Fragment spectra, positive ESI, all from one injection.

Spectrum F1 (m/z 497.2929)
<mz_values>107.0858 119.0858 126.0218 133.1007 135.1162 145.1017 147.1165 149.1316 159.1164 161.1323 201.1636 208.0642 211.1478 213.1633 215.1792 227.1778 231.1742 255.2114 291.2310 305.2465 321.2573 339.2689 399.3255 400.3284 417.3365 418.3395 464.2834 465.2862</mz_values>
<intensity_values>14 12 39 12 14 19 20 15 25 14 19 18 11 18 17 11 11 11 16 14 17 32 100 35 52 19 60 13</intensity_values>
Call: The ion is C27H45O6S+. Likely class: Steroids and steroid derivatives. Confidence 0.95. Retention 5.5 min.

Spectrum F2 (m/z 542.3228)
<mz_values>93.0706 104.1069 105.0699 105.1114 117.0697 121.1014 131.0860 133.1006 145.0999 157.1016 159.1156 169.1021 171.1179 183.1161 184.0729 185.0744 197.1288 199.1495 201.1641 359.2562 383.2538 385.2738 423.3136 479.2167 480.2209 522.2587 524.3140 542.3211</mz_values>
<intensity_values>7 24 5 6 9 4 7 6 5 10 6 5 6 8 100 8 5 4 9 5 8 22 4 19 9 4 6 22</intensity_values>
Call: Fragments: 385.2738 C25H37O3+, 184.0729 C5H15NO4P+, 157.1016 C12H13+, 104.1069 C5H14NO+. Lipid: LPC 20:5 (C28H48NO7P, [M+H]+). Retention 5.7 min.

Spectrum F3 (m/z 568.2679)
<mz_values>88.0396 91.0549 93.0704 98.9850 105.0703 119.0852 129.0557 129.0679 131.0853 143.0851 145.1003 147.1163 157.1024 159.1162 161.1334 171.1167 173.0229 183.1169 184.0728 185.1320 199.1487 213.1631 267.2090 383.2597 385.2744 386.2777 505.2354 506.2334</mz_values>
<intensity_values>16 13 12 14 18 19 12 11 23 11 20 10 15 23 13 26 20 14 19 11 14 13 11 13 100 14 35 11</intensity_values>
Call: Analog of LPS 22:6; mass difference -2.0157, -H2. 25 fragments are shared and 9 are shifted. Ion C28H43NO9P+, neutral C28H42NO9P. The link is tentative. Retention 5.7 min.

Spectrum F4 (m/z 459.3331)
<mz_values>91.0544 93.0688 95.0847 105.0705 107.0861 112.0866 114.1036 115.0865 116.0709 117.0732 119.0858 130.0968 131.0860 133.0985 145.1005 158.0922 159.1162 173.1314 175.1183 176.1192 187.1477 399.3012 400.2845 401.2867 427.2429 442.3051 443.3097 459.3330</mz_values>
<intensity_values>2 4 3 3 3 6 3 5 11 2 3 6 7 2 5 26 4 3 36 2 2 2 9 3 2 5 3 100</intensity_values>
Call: Likely formula C26H42N4O3 ([M+H]+, ion C26H43N4O3+). Likely class: Carboxylic acids and derivatives. Confidence 0.98. Retention 5.8 min.

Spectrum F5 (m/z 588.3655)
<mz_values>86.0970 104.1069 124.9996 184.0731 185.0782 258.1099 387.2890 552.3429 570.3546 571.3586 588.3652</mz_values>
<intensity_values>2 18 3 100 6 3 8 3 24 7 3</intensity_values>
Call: Assigned ions: 570.3546 C30H53NO7P+, 184.0731 C5H15NO4P+. Likely formula C30H54NO8P ([M+H]+, ion C30H55NO8P+). Likely class: Glycerophospholipids. Confidence 0.90. Retention 6.0 min.

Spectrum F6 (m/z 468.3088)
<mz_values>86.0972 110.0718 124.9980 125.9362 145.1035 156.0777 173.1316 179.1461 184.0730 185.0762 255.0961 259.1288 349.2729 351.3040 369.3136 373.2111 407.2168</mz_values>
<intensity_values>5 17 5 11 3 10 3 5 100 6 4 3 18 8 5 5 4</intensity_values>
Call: Fragments: 184.0730 C5H15NO4P+, 156.0777 C4H15NO3P+, 86.0972 C5H12N+. The ion is C22H47NO7P+. Likely class: Glycerophospholipids. Confidence 0.98. Retention 6.0 min.

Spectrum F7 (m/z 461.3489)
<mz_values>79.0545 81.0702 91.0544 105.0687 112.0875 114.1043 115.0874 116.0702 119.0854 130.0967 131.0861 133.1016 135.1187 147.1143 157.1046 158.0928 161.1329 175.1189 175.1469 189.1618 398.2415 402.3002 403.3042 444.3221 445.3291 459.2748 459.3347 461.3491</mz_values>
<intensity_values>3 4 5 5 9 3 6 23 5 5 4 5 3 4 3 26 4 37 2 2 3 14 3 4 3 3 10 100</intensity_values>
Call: Peaks explained: 175.1189 C6H15N4O2+, 158.0928 C6H12N3O2+, 116.0702 C5H10NO2+. C26H44N4O3, seen as [M+H]+: FA 20:4 amide of arginine. (N-acyl amide). Retention 6.0 min.

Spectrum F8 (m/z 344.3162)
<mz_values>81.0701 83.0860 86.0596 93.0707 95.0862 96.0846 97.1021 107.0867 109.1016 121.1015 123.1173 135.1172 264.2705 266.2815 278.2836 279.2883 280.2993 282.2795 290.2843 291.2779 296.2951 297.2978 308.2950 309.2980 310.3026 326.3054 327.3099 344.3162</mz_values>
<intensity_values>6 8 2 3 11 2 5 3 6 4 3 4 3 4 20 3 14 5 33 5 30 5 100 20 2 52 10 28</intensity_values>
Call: Likely formula C20H41NO3 ([M+H]+, ion C20H42NO3+). Confidence 0.98. Retention 6.0 min.

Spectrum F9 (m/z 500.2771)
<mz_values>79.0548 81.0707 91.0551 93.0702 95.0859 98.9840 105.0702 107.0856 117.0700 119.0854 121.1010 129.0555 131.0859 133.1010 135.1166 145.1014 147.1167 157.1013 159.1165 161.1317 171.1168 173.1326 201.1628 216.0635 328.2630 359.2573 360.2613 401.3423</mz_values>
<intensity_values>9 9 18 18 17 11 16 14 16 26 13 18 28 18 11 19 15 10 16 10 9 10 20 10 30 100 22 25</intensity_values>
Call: Fragments: 359.2573 C23H35O3+, 328.2630 C22H34NO+, 131.0859 C10H11+. Level 3: LPE 20:5 | C25H42NO7P | [M+H]+. Retention 6.1 min.

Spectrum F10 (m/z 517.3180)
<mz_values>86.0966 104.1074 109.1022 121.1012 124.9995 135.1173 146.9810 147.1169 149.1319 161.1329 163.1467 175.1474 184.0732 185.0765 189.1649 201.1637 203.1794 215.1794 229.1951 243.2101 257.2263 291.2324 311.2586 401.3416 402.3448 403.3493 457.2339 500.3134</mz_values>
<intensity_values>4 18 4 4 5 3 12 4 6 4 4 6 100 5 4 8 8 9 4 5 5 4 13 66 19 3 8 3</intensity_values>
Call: Not annotated. Retention 6.1 min.

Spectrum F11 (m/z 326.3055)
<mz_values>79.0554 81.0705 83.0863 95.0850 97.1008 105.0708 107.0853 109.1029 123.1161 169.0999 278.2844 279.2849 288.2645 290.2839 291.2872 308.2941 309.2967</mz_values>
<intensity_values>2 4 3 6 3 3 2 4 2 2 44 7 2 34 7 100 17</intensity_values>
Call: Likely formula C20H39NO2 ([M+H]+, ion C20H40NO2+). Confidence 0.96. Retention 6.2 min.

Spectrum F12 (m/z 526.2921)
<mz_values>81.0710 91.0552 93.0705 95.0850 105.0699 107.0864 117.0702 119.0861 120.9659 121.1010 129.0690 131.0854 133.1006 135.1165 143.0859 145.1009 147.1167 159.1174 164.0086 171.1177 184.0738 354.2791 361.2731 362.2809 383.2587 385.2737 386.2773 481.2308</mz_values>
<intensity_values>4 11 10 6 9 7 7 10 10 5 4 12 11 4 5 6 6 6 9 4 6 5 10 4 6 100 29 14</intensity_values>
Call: The ion is C27H45NO7P+. Likely class: Glycerophospholipids. Confidence 1.00. Retention 6.3 min.

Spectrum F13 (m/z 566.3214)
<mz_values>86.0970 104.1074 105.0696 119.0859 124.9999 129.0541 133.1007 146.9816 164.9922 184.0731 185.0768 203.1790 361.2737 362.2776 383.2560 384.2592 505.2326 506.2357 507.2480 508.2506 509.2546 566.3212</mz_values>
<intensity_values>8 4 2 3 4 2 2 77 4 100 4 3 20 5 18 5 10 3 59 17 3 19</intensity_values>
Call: Main product ions: 507.2480 C25H41NaO7P+, 361.2737 C23H37O3+, 146.9816 C2H5NaO4P+, 86.0970 C5H12N+. The ion is C28H50NNaO7P+. Likely class: Glycerophospholipids. Confidence 0.94. Retention 6.3 min.

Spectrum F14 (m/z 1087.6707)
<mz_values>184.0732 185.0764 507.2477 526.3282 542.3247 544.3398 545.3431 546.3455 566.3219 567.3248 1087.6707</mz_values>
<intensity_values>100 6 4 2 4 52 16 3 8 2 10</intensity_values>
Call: The ion is C56H101N2O14P2+. Likely class: Glycerophospholipids. Confidence 0.95. Retention 6.3 min.

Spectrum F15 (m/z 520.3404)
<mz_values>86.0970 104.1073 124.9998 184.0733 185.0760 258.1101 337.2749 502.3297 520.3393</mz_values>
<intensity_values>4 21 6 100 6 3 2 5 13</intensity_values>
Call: Lipid: LPC 18:2 (C26H50NO7P, [M+H]+). Retention 6.4 min.

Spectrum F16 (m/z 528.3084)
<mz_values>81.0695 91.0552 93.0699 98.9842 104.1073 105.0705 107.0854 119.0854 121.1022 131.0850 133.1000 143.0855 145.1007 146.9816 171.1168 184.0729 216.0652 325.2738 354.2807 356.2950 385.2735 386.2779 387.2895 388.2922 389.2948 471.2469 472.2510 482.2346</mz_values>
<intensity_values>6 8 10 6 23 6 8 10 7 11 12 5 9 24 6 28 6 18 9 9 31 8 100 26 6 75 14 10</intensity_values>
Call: The ion is C27H47NO7P+. Likely class: Glycerophospholipids. Confidence 0.97. Retention 6.4 min.

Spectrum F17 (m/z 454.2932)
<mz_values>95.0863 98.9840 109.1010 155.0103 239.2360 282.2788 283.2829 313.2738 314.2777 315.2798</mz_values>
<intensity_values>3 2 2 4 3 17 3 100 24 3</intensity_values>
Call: Fragments are those of a lysophosphatidylethanolamine. Mass fits LPE 16:0, C21H44NO7P, as [M+H]+. Retention 6.5 min.

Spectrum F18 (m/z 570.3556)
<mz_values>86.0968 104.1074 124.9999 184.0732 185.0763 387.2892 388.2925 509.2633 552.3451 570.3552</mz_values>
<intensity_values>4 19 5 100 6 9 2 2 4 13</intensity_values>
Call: LPC 22:5, C30H52NO7P, [M+H]+; lysophosphatidylcholine by its class-specific fragments. Retention 6.6 min.

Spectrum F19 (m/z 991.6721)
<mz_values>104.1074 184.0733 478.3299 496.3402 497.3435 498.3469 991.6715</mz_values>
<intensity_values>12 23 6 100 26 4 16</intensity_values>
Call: The ion is C48H101N2O14P2+. Likely class: Glycerophospholipids. Confidence 0.98. Retention 6.6 min.

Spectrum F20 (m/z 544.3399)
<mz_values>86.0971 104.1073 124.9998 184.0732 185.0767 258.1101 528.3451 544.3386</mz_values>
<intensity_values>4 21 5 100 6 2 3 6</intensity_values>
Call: Fragments: 184.0732 C5H15NO4P+, 124.9998 C2H6O4P+, 104.1073 C5H14NO+, 86.0971 C5H12N+. lysophosphatidylcholine; LPC 20:4; C28H50NO7P; [M+H]+. Retention 6.6 min.

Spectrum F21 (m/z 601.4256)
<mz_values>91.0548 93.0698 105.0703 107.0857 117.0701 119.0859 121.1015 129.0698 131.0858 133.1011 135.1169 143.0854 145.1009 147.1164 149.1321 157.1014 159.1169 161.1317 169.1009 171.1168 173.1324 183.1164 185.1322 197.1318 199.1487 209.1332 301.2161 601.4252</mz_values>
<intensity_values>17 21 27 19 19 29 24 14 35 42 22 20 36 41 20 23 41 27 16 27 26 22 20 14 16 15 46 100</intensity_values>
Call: The ion is C40H57O4+. Confidence 1.00. Retention 6.6 min.

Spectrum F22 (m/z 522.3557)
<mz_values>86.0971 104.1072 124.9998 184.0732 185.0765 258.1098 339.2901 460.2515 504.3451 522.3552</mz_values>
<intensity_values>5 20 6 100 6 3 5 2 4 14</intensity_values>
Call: Level 3: LPC 18:1 | C26H52NO7P | [M+H]+. Retention 6.7 min.

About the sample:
Species: Kyphosus vaigiensis
Instrument: maXis
Study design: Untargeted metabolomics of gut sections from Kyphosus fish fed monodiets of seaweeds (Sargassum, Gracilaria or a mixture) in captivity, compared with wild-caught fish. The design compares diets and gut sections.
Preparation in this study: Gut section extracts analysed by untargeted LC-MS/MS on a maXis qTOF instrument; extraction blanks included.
Treatment: mixed Sargassum and Gracilaria diet
Setting: farmed
Material: gut (foregut or midgut)
Dataset: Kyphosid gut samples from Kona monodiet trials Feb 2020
